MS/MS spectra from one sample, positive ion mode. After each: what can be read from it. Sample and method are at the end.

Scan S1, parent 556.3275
126.020:766 "C5H4NO3+"; 145.101:464 "C11H13+"; 148.003:355; 157.099:309 "C12H13+"; 159.117:614 "C12H15+"; 161.132:193 "C12H17+"; 171.113:278; 185.133:329 "C14H17+"; 187.144:192; 197.135:215 "C12H21S+"; 199.146:230 "C15H19+"; 211.150:278 "C13H23S+"; 213.163:414 "C16H21+"; 223.149:283; 225.163:390 "C17H21+"; 227.180:242 "C17H23+"; 250.105:550; 251.176:390; 253.193:466 "C19H25+"; 269.189:232 "C19H25O+"; 279.214:227; 295.197:196; 377.284:774; 378.281:245; 379.294:244; 393.274:244; 395.296:524; 396.296:234; 411.278:301 "C20H43O6S+"; 412.291:239 "C23H42NO3S+"; 502.299:999 "C29H44NO4S+ loss of 3 H2O"; 503.298:376 "C26H47O7S+ loss of C3H3N"; 504.309:570; 520.311:814 "C29H46NO5S+ loss of 2 H2O"; 521.308:281; 554.235:192
The ion is C29H50NO7S+. Class: Steroids and steroid derivatives. (p = 1.00). Observed at 4.4 min.

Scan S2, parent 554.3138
126.021:699 "C2H8NO3S+"; 145.100:236 "C11H13+"; 157.101:151 "C12H13+"; 159.116:318 "C12H15+"; 161.132:164 "C12H17+"; 171.117:168 "C13H15+"; 185.130:231; 187.147:146 "C14H19+"; 199.145:206; 201.162:152 "C15H21+"; 209.131:249 "C16H17+"; 211.147:221 "C16H19+"; 213.164:260 "C16H21+"; 225.163:208 "C17H21+"; 236.057:628; 237.162:137 "C18H21+"; 239.180:175 "C18H23+"; 251.178:683 "C19H23+"; 252.180:201; 253.193:278 "C19H25+"; 264.089:158 "C10H18NO5S+"; 269.189:217; 295.242:245; 319.240:800; 320.245:239; 337.250:688 "C24H33O+"; 338.254:179; 347.271:248 "C26H35+"; 365.281:202; 375.267:259; 393.278:330; 500.281:711 "C29H42NO4S+ loss of 3 H2O"; 501.283:256; 518.292:999 "C29H44NO5S+ loss of 2 H2O"; 519.292:384; 520.296:178
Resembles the [M+H-H2O]+ spectrum of a known compound (CC(CCC(O)C(C)C(=O)NCCS(=O)(=O)O)C1CCC2C3C(O)CC4CC(O)CCC4(C)C3CC(O)C12C, m/z 556.3303); the precursor differs by -H2. That gives C29H48NO7S+. The link is tentative. Observed at 4.5 min.

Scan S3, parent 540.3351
107.082:268; 121.099:265; 126.020:829 "C5H4NO3+"; 131.081:221; 133.098:292; 143.084:251 "C11H11+"; 145.097:394; 147.116:269 "C11H15+"; 148.004:240; 149.132:271 "C11H17+"; 159.118:827 "C12H15+"; 161.097:214 "C11H13O+"; 161.124:237; 171.118:285 "C10H19S+"; 173.133:317 "C13H17+"; 175.144:318; 185.132:285 "C14H17+"; 187.151:225 "C11H23S+"; 199.146:219; 201.159:408; 213.162:399 "C16H21+"; 215.174:261; 227.178:383 "C17H23+"; 236.055:232 "C11H10NO5+"; 250.104:291; 253.194:591 "C19H25+"; 255.213:306 "C16H31S+"; 369.311:214 "C26H41O+"; 379.298:930 "C27H39O+"; 397.307:350 "C27H41O2+"; 427.309:386; 504.313:999 "C29H46NO4S+ loss of 2 H2O"; 505.312:335; 522.325:369 "C29H48NO5S+ loss of H2O"; 537.297:371; 538.289:462
The ion is C29H50NO6S+. Class: Steroids and steroid derivatives. (p = 0.99). Observed at 5.1 min.
Chance of each structure for C29H51NO7S [M+H-H2O]+: 25% CC(CCCC(C)C1CCC2C3C(O)CC4CC(O)CCC4(C)C3CC(O)C12C)C(=O)NCCS(=O)(=O)O; 75% other

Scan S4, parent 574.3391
121.099:102; 126.021:678 "C2H8NO3S+"; 143.086:104; 145.099:117; 159.116:205 "C12H15+"; 161.132:170 "C12H17+"; 173.132:140 "C13H17+"; 175.148:118; 185.133:160 "C14H17+"; 187.148:125 "C14H19+"; 199.143:146; 201.162:139 "C15H21+"; 211.148:165 "C16H19+"; 213.165:257 "C16H21+"; 215.179:114 "C16H23+"; 225.165:177; 227.181:191; 236.059:471 "C8H14NO5S+"; 239.177:123 "C18H23+"; 248.094:141; 250.110:133 "C10H20NO4S+"; 253.194:995 "C19H25+"; 254.198:190; 255.207:111; 264.088:127; 267.176:125; 281.222:174; 321.257:477; 322.261:166; 349.291:247; 377.282:401 "C27H37O+"; 395.293:302 "C27H39O2+"; 502.296:999 "C29H44NO4S+ loss of H8O4"; 503.299:365; 520.306:810 "C29H46NO5S+ loss of 3 H2O"; 521.311:291
[M+H]+ of C29H51NO8S; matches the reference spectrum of CC(CCC(O)C(C)C(=O)NCCS(=O)(=O)O)C1CCC2C3C(O)CC4CC(O)CCC4(C)C3CC(O)C12C. Observed at 4.4 min.

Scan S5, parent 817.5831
231.175:32; 247.167:53 "C16H23O2+"; 261.184:37; 337.252:41 "C24H33O+"; 355.262:515 "C24H35O2+"; 356.265:132; 373.271:999 "C24H37O3+"; 374.276:260; 375.277:37
The ion is C48H81O10+. Class: Steroids and steroid derivatives. (p = 1.00). Observed at 5.0 min.
Chance of each structure for C24H40O5 [2M+H]+: 30% cholic acid, CC(CCC(=O)O)C1CCC2C3C(O)CC4CC(O)CCC4(C)C3CC(O)C12C; 70% other

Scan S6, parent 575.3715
126.021:169 "C2H8NO3S+"; 145.101:177 "C11H13+"; 147.117:45 "C11H15+"; 148.005:105 "C4H6NO3S+"; 159.116:164 "C12H15+"; 160.118:40; 161.131:54 "C12H17+"; 173.133:65 "C13H17+"; 185.132:45 "C14H17+"; 199.147:78 "C15H19+"; 201.163:58 "C15H21+"; 213.161:100; 215.173:39; 227.178:91 "C17H23+"; 241.193:84; 250.111:162 "C10H20NO4S+"; 253.195:164 "C19H25+"; 255.210:53 "C19H27+"; 267.201:45; 269.192:45; 271.204:57 "C19H27O+"; 281.224:57; 351.307:44; 356.180:40; 379.298:523; 380.307:104; 394.208:51; 410.236:64; 504.312:999 "C29H46NO4S+ loss of H9NO3"; 505.318:307 "C26H49O7S+ loss of C3H6N2"; 506.314:89; 522.326:328 "C29H48NO5S+ loss of 2 H2O + NH3"; 523.318:96 "C28H47N2O5S+ loss of CH8O2"; 526.290:57; 542.270:85; 560.268:111
C29H55N2O7S+; most likely C29H51NO7S as [M+NH4]+. No structure assigned. Class: Steroids and steroid derivatives. (p = 0.97). Observed at 4.9 min.
Chance of each structure for C29H51NO7S [M+NH4]+: 47% CC(CCCC(C)C1CCC2C3C(O)CC4CC(O)CCC4(C)C3CC(O)C12C)C(=O)NCCS(=O)(=O)O; 53% other

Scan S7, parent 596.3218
148.003:999; 149.005:56; 251.063:61; 349.285:55; 417.266:67; 435.277:62; 453.279:107; 453.306:90; 475.238:55; 475.277:106; 476.267:56; 515.270:73 "C26H43O8S+ loss of C3H8NNa"; 524.230:72 "C24H39NNaO8S+ loss of C5H12"; 524.276:126; 525.259:45; 540.245:62; 540.278:52; 542.290:218; 543.304:70; 544.273:57; 554.249:156; 555.242:45; 558.251:120; 559.269:45; 560.303:310; 561.295:117; 572.254:514; 573.234:200; 573.257:198; 574.244:54; 576.251:105; 577.276:74; 578.313:253 "C29H49NNaO7S+ loss of H2O"; 579.321:148; 580.259:50; 594.265:62
The ion is C29H51NNaO8S+. Class: Steroids and steroid derivatives. (p = 0.91). Observed at 4.5 min.

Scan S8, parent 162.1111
102.066:92; 102.090:999 "C5H12NO+ loss of C2H4O2"; 103.038:989 "C4H7O3+ loss of C3H9N"; 103.091:106; 104.042:33; 121.054:34; 162.111:857 "precursor"
The ion is C7H16NO3+. Class: Organonitrogen compounds. (p = 1.00). Observed at 0.3 min.

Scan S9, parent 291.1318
129.060:50; 185.109:71; 186.096:68; 186.119:165; 193.073:61; 199.119:91; 214.089:79; 227.074:94; 227.113:523; 228.123:61; 245.129:475 "C14H17N2O2+ loss of CH2O2"; 246.089:51; 248.928:51; 273.123:999 "C15H17N2O3+ loss of H2O"; 274.090:59; 274.118:80; 291.131:129 "precursor"
C15H19N2O4+; most likely C15H18N2O4 as [M+H]+. No structure assigned. (p = 0.91). Observed at 1.7 min.

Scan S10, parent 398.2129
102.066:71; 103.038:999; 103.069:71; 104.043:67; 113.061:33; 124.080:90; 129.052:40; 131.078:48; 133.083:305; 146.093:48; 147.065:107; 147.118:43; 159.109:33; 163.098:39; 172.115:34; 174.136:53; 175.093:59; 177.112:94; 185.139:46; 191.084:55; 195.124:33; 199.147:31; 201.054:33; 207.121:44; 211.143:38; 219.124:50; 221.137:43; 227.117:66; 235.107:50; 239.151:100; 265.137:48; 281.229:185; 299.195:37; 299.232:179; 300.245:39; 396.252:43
Unknown. Observed at 3.6 min.

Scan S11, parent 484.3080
109.097:168; 121.097:264; 126.021:999 "C2H8NO3S+"; 135.081:138; 135.116:272 "C10H15+"; 145.102:180; 147.117:262 "C11H15+"; 149.130:240; 159.112:161; 161.130:135; 163.142:116; 171.122:126; 175.152:202 "C10H23S+"; 177.131:128 "C9H21OS+"; 177.163:172 "C13H21+"; 187.146:226 "C14H19+"; 189.160:127; 191.141:114; 201.160:158; 203.144:128; 203.176:148; 208.064:221 "C7H14NO4S+"; 213.162:188 "C16H21+"; 227.174:141; 229.192:108; 241.188:151; 245.189:141 "C17H25O+"; 255.200:119; 288.121:116; 323.268:354; 341.282:459 "C24H37O+"; 342.288:163; 365.309:145; 366.325:107; 466.300:519 "C26H44NO4S+ loss of H2O"; 467.306:159
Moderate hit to Taurolithocholic acid, C1(O)CCC2(C)C(CCC3C2CCC2(C)C(C(C)CCC(=O)NCCS(=O)(=O)O)CCC32)C1; C26H45NO5S as [M+H]+. The formula is firmer than the structure. The spectrum does not separate it from CC(CCC(=O)NCCS(=O)(=O)O)C1CCC2C3CCC4CCCCC4(C)C3CC(O)C12C. Compound class: Lipids and lipid-like molecules / Steroids and steroid derivatives. Observed at 5.3 min.

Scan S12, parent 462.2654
107.084:98 "C8H11+"; 119.083:117; 126.021:695 "C2H8NO3S+"; 133.099:128; 135.116:98 "C10H15+"; 143.085:126 "C11H11+"; 145.099:176; 147.114:105; 157.101:208 "C12H13+"; 159.113:327; 169.103:96; 171.115:136 "C13H15+"; 173.128:122; 183.114:219; 185.092:134; 185.132:270 "C14H17+"; 187.147:97 "C14H19+"; 197.133:94 "C15H17+"; 199.147:536 "C15H19+"; 201.160:110; 208.065:332 "C7H14NO4S+"; 209.131:817 "C16H17+"; 210.138:157; 211.147:194 "C16H19+"; 213.160:234; 223.145:130; 225.161:131 "C17H21+"; 227.142:999 "C16H19O+"; 227.181:233; 228.149:165; 229.158:101 "C16H21O+"; 319.239:350 "C24H31+"; 320.240:130; 337.251:331 "C24H33O+"; 338.253:132; 462.270:159 "precursor"
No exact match. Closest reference: Taurodeoxycholic acid, CC(CCC(=O)NCCS(=O)(=O)O)C1CCC2C3CCC4CC(O)CCC4(C)C3CC(O)C12C ([M+H-2H2O]+ 464.2829), shifted by -2.0157 (-H2). Ion formula C26H40NO4S+. The formula is firmer than the structure. Observed at 4.2 min.

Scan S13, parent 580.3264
148.003:999; 149.005:36; 149.999:37 "C5H5NNaOS+"; 379.299:31; 400.294:39; 401.283:38; 504.315:38; 526.295:529; 527.299:192; 528.297:51; 544.307:138; 545.307:55; 562.317:140 "C29H49NNaO6S+ loss of H2O"; 563.320:50; 578.282:44
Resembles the [M+Na]+ spectrum of (((3a,7a,14a)-3,7,14-trihydroxy-24-oxocholan-24-yl)amino)ethanesulfonic acid (CC(CCC(=O)NCCS(=O)(=O)O)C1CCC2(O)C3C(O)CC4CC(O)CCC4(C)C3CCC12C, m/z 538.2809); the precursor differs by +C3H6. So [M+Na]+ of C29H51NO7S. Treat the relationship as a lead only. Observed at 4.8 min.

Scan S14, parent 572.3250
126.021:407 "C2H8NO3S+"; 145.100:129 "C11H13+"; 157.100:69 "C12H13+"; 159.116:121 "C12H15+"; 185.134:126 "C14H17+"; 187.148:82 "C14H19+"; 199.149:119 "C15H19+"; 209.133:122 "C16H17+"; 211.145:127; 213.164:158 "C16H21+"; 225.165:99; 227.178:119 "C17H23+"; 236.057:394; 237.164:72 "C18H21+"; 239.177:97 "C18H23+"; 251.178:382 "C19H23+"; 252.181:112; 253.193:160 "C19H25+"; 264.089:131; 269.189:95; 295.240:153 "C22H31+"; 319.241:447; 320.245:132; 337.251:360; 338.255:97; 347.273:135; 365.282:82; 375.266:178 "C27H35O+"; 393.277:185 "C27H37O2+"; 394.283:88; 500.283:591 "C29H42NO4S+ loss of H8O4"; 501.287:182; 518.292:999 "C29H44NO5S+ loss of 3 H2O"; 519.296:368; 520.297:167; 536.303:194 "C29H46NO6S+ loss of 2 H2O"
Level 3: related to the [M+H]+ ion of a known compound, CC(CCC(O)C(C)C(=O)NCCS(=O)(=O)O)C1CCC2C3C(O)CC4CC(O)CCC4(C)C3CC(O)C12C, with -H2 (-2.0157 Da). Formula C29H49NO8S, [M+H]+. Likely change: two fewer hydrogens (one more ring or double bond). Treat the relationship as a lead only. Observed at 4.6 min.

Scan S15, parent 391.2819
105.068:208; 107.083:270; 109.100:158 "C8H13+"; 119.085:290 "C9H11+"; 121.099:197; 131.085:154 "C10H11+"; 133.101:300 "C10H13+"; 135.116:135 "C10H15+"; 145.098:178; 147.115:451; 148.120:122; 149.100:108; 157.103:115; 159.117:288 "C12H15+"; 161.132:575 "C12H17+"; 162.137:117; 171.117:172 "C13H15+"; 173.136:132; 175.147:222 "C13H19+"; 185.133:153 "C14H17+"; 199.147:118 "C15H19+"; 207.135:208; 211.147:119 "C16H19+"; 213.162:623 "C16H21+"; 223.167:128 "C14H23O2+"; 227.145:112; 227.179:110 "C17H23+"; 231.173:413 "C16H23O+"; 235.168:101 "C15H23O2+"; 245.153:141 "C16H21O2+"; 247.166:251; 261.187:171 "C17H25O2+"; 337.252:138 "C24H33O+ loss of 3 H2O"; 355.260:999 "C24H35O2+ loss of 2 H2O"; 356.268:212; 373.267:144
C24H39O4+; most likely C24H38O4 as [M+H]+. No structure assigned. Class: Steroids and steroid derivatives. (p = 0.78). Observed at 5.0 min.
Chance of each structure: 16% CC(CCC(=O)O)C1CCC2C3CC(=O)C4CC(O)CCC4(C)C3CCC12C as [M+H]+; 6% 3beta,7beta-Dihydroxychol-5-en-24-oic Acid, CC(CCC(=O)O)C1CCC2C3C(O)C=C4CC(O)CCC4(C)C3CCC12C as [M+H]+; 4% Muricholic acid, CC(CCC(=O)O)C1CCC2C3C(O)C(O)C4CC(O)CCC4(C)C3CCC12C as [M+H-H2O]+; 4% 12alpha-hydroxy-3-oxo-5beta-cholan-24-oate, CC(CCC(=O)O)C1CCC2C3CCC4CC(=O)CCC4(C)C3CC(O)C12C as [M+H]+; 70% other

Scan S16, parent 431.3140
105.068:98; 107.085:356 "C8H11+"; 109.101:170 "C8H13+"; 113.095:157; 119.084:192 "C9H11+"; 121.101:167 "C9H13+"; 133.099:291 "C10H13+"; 143.085:119 "C11H11+"; 145.100:504 "C11H13+"; 147.116:461 "C11H15+"; 149.134:112 "C11H17+"; 157.097:138; 159.117:460 "C12H15+"; 161.131:308 "C12H17+"; 171.107:96; 173.130:273; 185.131:188 "C14H17+"; 187.145:127; 199.147:314 "C15H19+"; 201.162:179 "C15H21+"; 213.162:490 "C16H21+"; 215.178:165 "C16H23+"; 217.158:82; 227.178:227 "C17H23+"; 231.174:164 "C16H23O+"; 241.193:161 "C18H25+"; 253.191:159; 255.211:178 "C19H27+"; 259.206:102; 305.208:465 "C19H29O3+"; 307.223:82; 319.223:333; 367.298:266; 413.302:999 "C27H41O3+ loss of H2O"; 414.311:289; 431.313:378 "precursor"
C27H46O6, [M+H-2H2O]+, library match (level 2). SMILES CC(CCCC(CO)C(=O)O)C1CCC2C3C(O)CC4CC(O)CCC4(C)C3CC(O)C12C. Observed at 5.2 min.

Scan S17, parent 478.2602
107.084:106 "C8H11+"; 121.099:101; 123.079:109 "C8H11O+"; 126.021:638 "C2H8NO3S+"; 133.099:105; 145.100:134 "C11H13+"; 147.079:124 "C10H11O+"; 147.116:135 "C11H15+"; 157.099:165; 159.116:195 "C12H15+"; 161.095:151 "C11H13O+"; 163.110:140 "C11H15O+"; 171.115:121; 173.094:133 "C12H13O+"; 173.133:163 "C13H17+"; 175.111:274 "C12H15O+"; 175.148:178 "C13H19+"; 177.126:309 "C12H17O+"; 183.113:108; 185.132:148 "C14H17+"; 189.126:155 "C13H17O+"; 197.133:111 "C15H17+"; 199.147:295 "C15H19+"; 208.063:420 "C7H14NO4S+"; 211.148:156 "C16H19+"; 215.143:141 "C15H19O+"; 217.157:586 "C15H21O+"; 229.158:183 "C16H21O+"; 239.178:106 "C18H23+"; 335.234:526 "C24H31O+"; 336.239:150; 342.174:210 "C17H28NO4S+"; 353.246:999 "C24H33O2+"; 354.246:213 "C20H36NO2S+"; 460.253:136 "C26H38NO4S+ loss of H2O"; 478.262:348 "precursor"
C26H40NO5S+; most likely C26H39NO5S as [M+H]+. No structure assigned. Class: Steroids and steroid derivatives. (p = 0.92). Observed at 4.8 min.
Chance of each structure: 17% CC(CCC(=O)NCCS(=O)(=O)O)C1CCC2C3C=CC4=CC(=O)CCC4(C)C3CCC12C as [M+H]+ (in silico); 6% CC(CCC(=O)NCCS(=O)(=O)O)C1CCC2C3C(O)CC4=CC(=O)CCC4(C)C3CCC12C as [M+H-H2O]+; 77% other

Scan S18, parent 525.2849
427.317:999 "C26H44NaO3+ loss of H2O4S"; 428.319:261; 429.327:48; 445.328:158 "C26H46NaO4+ loss of SO3"; 446.333:41
C26H46NaO7S+; most likely C26H46O7S as [M+Na]+. No structure assigned. Class: Steroids and steroid derivatives. (p = 0.97). Observed at 5.1 min.

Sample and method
Source given for the study: animalia
MS platform: maXis
Preparation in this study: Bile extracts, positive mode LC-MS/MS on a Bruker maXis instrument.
Method: positive mode LC-MS/MS, maXis
Material: bile
Project: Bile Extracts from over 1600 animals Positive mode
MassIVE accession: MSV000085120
